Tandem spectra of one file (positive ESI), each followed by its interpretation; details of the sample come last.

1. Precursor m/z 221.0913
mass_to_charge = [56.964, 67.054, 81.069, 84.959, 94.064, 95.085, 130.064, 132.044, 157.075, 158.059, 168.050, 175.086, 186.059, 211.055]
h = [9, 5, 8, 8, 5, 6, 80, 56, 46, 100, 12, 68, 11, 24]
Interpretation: Ion C11H13N2O3+, likely [M+H]+ of C11H12N2O3; structure open. Observed at 3.9 min.
Structure candidates for C11H12N2O3 [M+H]+, most likely first: 0.28 Oxindolylalanine, NC(CC1C(=O)Nc2ccccc21)C(=O)O; 0.07 O=C(O)C1CC2c3ccccc3NOC2N1; 0.04 O=C(O)C1CC2(O)c3ccccc3NC2N1; 0.04 O=C(O)C1NC2Nc3ccccc3C2C1O; 0.57 other
Assigned peaks: 175.086 C10H11N2O+ (CH2O2 lost); 158.059 C10H8NO+ (CH5NO2 lost); 157.075 C10H9N2+ (CH2O2 + H2O lost); 132.044 C8H6NO+ (C3H7NO2 lost); 130.064 C9H8N+ (C2H5NO3 lost); 95.085 C7H11+; 94.064 C6H8N+; 81.069 C6H9+; 67.054 C5H7+

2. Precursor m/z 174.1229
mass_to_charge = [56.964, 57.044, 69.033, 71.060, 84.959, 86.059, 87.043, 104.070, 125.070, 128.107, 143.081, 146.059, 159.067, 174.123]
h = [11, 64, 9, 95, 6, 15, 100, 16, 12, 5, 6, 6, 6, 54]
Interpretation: Ion C7H16N3O2+, likely [M+H]+ of C7H15N3O2; structure open. Likely class: Carboxylic acids and derivatives. Observed at 3.8 min.
Structure candidates for C7H15N3O2 [M+H]+, most likely first: 0.21 CN=C(NC)NCCCC(=O)O (in silico); 0.79 other
Assigned peaks: 174.123 C7H16N3O2+ precursor; 143.081 C6H11N2O2+ (CH5N lost); 125.070 C6H9N2O+ (CH7NO lost); 104.070 C4H10NO2+ (C3H6N2 lost); 87.043 C4H7O2+ (C3H9N3 lost); 86.059 C4H8NO+ (C3H8N2O lost); 71.060 C3H7N2+; 69.033 C4H5O+; 57.044 C2H5N2+

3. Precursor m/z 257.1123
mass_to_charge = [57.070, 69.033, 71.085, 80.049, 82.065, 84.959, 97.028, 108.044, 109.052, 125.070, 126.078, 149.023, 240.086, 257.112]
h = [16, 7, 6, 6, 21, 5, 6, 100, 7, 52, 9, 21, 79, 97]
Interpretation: Ion C11H17N2O5+, likely [M+H]+ of C11H16N2O5; structure open. Observed at 4.3 min.
Structure candidates for C11H16N2O5 [M+H]+, most likely first: 0.49 1-(beta-Ribofuranosyl)-1,4-dihydronicotinamide, NC(=O)C1=CN(C2OC(CO)C(O)C2O)C=CC1; 0.04 O=C(NC1OC(CO)C(O)C1O)C1=CN=CCC1; 0.03 NC(=O)C1=CN(C2(O)COC(CO)C2O)C=CC1; 0.44 other
Assigned peaks: 257.112 C11H17N2O5+ precursor; 240.086 C11H14NO5+ (NH3 lost); 149.023 C8H5O3+; 125.070 C6H9N2O+; 108.044 C6H6NO+; 97.028 C5H5O2+; 82.065 C5H8N+; 80.049 C5H6N+; 71.085 C5H11+; 69.033 C4H5O+; 57.070 C4H9+

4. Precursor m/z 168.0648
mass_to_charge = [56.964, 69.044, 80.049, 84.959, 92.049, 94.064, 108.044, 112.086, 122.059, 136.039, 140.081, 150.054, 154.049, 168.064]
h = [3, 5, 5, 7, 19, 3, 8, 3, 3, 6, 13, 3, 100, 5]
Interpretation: Ion C8H10NO3+, likely [M+H]+ of C8H9NO3; structure open. Observed at 3.9 min.
Assigned peaks: 168.064 C8H10NO3+ precursor; 154.049 C7H8NO3+ (CH2 lost); 136.039 C7H6NO2+ (CH4O lost); 108.044 C6H6NO+ (C2H4O2 lost); 92.049 C6H6N+ (C2H4O3 lost); 80.049 C5H6N+ (C3H4O3 lost)

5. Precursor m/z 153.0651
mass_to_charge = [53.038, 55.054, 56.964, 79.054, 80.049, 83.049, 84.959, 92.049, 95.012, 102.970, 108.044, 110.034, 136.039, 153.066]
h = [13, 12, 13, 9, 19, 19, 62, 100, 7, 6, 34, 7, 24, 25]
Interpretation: Ion C7H9N2O2+, likely [M+H]+ of C7H8N2O2; structure open. Observed at 3.9 min.
Structure candidates for C7H8N2O2 [M+H]+, most likely first: 0.36 N1-Methyl-4-pyridone-3-carboxamide, Cn1ccc(=O)c(C(N)=O)c1; 0.09 6-methyl-4-oxo-1H-pyridine-3-carboxamide, Cc1cc(=O)c(C(N)=O)c[nH]1; 0.03 N1-Methyl-2-pyridone-5-carboxamide, Cn1cc(C(N)=O)ccc1=O; 0.52 other
Assigned peaks: 153.066 C7H9N2O2+ precursor; 136.039 C7H6NO2+ (NH3 lost); 108.044 C6H6NO+ (CH3NO lost); 95.012 C5H3O2+ (C2H6N2 lost); 92.049 C6H6N+ (CH3NO2 lost); 83.049 C5H7O+ (C2H2N2O lost); 80.049 C5H6N+ (C2H3NO2 lost); 79.054 C6H7+ (CH2N2O2 lost); 55.054 C4H7+ (C3H2N2O2 lost); 53.038 C4H5+

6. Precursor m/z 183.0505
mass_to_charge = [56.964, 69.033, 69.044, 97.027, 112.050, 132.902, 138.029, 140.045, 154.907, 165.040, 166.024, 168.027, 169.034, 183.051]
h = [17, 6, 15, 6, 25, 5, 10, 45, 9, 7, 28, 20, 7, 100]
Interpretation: Ion C6H7N4O3+, likely [M+H]+ of C6H6N4O3; structure open. Observed at 4.3 min.
Structure candidates for C6H6N4O3 [M+H]+, most likely first: 0.46 7-Methyluric acid, Cn1c(=O)[nH]c2[nH]c(=O)[nH]c(=O)c21; 0.11 8-methoxy-3,7-dihydropurine-2,6-dione, COc1nc2[nH]c(=O)[nH]c(=O)c2[nH]1; 0.04 7-methoxy-3H-purine-2,6-dione, COn1cnc2[nH]c(=O)[nH]c(=O)c21; 0.04 2-methoxy-7,9-dihydro-1H-purine-6,8-dione, COc1nc2[nH]c(=O)[nH]c2c(=O)[nH]1; 0.03 COc1[nH]c(=O)nc2[nH]c(=O)[nH]c12 (in silico); 0.32 other
Assigned peaks: 183.051 C6H7N4O3+ precursor; 169.034 C5H5N4O3+ (CH2 lost); 168.027 C5H4N4O3+•; 166.024 C6H4N3O3+ (NH3 lost); 165.040 C6H5N4O2+ (H2O lost); 140.045 C5H6N3O2+ (HNCO lost); 138.029 C5H4N3O2+ (CH3NO lost); 112.050 C4H6N3O+ (C2HNO2 lost); 97.027 C3H3N3O+•; 69.044 C3H5N2+; 69.033 C4H5O+

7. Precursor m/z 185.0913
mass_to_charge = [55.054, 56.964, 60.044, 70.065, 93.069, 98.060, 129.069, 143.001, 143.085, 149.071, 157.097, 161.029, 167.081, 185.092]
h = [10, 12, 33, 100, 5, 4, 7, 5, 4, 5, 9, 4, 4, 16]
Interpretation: The ion is C8H13N2O3+. Observed at 3.8 min.
Structure candidates for C8H12N2O3 [M+H]+, most likely first: 0.14 O=C1NC(CO)C(=O)N2CCCC12; 0.86 other
Assigned peaks: 185.092 C8H13N2O3+ precursor; 157.097 C7H13N2O2+ (CO lost); 149.071 C8H9N2O+ (2 H2O lost); 93.069 C7H9+ (CH4N2O3 lost); 70.065 C4H8N+; 60.044 C2H6NO+; 55.054 C4H7+

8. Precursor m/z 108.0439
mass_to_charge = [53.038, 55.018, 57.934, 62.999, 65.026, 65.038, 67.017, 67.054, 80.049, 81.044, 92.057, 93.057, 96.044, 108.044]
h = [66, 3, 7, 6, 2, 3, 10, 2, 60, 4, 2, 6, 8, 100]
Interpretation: The ion is C6H6NO+. Observed at 3.9 min.
Assigned peaks: 108.044 C6H6NO+ precursor; 80.049 C5H6N+ (CO lost); 67.017 C4H3O+ (C2H3N lost); 65.038 C5H5+ (HNCO lost); 55.018 C3H3O+ (C3H3N lost); 53.038 C4H5+ (C2HNO lost)

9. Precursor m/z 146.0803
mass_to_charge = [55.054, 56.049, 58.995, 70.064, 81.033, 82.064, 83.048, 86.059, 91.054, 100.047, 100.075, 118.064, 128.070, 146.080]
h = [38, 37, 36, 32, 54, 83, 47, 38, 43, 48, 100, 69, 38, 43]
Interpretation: The ion is C6H12NO3+. Observed at 4.3 min.
Assigned peaks: 146.080 C6H12NO3+ precursor; 128.070 C6H10NO2+ (H2O lost); 100.075 C5H10NO+ (CH2O2 lost); 86.059 C4H8NO+ (C2H4O2 lost); 83.048 C5H7O+ (CH5NO2 lost); 82.064 C5H8N+ (CH2O2 + H2O lost); 81.033 C5H5O+ (CH7NO2 lost); 70.064 C4H8N+ (C2H4O3 lost); 56.049 C3H6N+ (C3H6O3 lost); 55.054 C4H7+ (C2H5NO3 lost)

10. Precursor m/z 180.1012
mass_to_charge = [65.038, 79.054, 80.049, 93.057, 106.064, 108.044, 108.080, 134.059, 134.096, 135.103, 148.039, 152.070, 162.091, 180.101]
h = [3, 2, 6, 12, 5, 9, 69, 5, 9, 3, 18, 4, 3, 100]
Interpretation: Ion C10H14NO2+, likely [M+H]+ of C10H13NO2; structure open. Observed at 4.3 min.
Assigned peaks: 180.101 C10H14NO2+ precursor; 162.091 C10H12NO+ (H2O lost); 152.070 C8H10NO2+ (C2H4 lost); 134.096 C9H12N+ (CH2O2 lost); 134.059 C8H8NO+ (C2H6O lost); 108.080 C7H10N+ (C3H4O2 lost); 108.044 C6H6NO+ (C4H8O lost); 106.064 C7H8N+ (C3H6O2 lost); 93.057 C6H7N+•; 80.049 C5H6N+; 65.038 C5H5+

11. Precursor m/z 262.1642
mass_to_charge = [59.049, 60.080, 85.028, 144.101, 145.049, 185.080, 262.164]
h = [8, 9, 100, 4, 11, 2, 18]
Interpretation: Lipid: CAR 5:0;O (C12H23NO5, [M+H]+). The places of the oxygens and of any double bond are not determined. Observed at 4.1 min.
Assigned peaks: 262.164 C12H24NO5+ precursor; 145.049 C6H9O4+; 85.028 C4H5O2+; 60.080 C3H10N+; 59.049 C3H7O+

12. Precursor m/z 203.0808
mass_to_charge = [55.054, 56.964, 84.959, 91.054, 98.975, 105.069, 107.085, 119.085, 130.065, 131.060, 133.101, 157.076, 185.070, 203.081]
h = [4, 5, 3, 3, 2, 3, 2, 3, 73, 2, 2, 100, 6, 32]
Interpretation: The ion is C11H11N2O2+. Observed at 3.9 min.
Assigned peaks: 203.081 C11H11N2O2+ precursor; 185.070 C11H9N2O+ (H2O lost); 157.076 C10H9N2+ (CH2O2 lost); 130.065 C9H8N+ (C2H3NO2 lost)

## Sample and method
Organism: Homo sapiens
Acquired on: Orbitrap Fusion Lumos
Preparation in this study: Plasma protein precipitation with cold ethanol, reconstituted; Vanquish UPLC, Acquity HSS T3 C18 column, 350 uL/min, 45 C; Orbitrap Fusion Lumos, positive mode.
Material: plasma (NIST RM 8231 suite)
Extract: cold ethanol protein precipitation
Group: suite 2 material C
Method: C18 HSS T3, positive mode
Data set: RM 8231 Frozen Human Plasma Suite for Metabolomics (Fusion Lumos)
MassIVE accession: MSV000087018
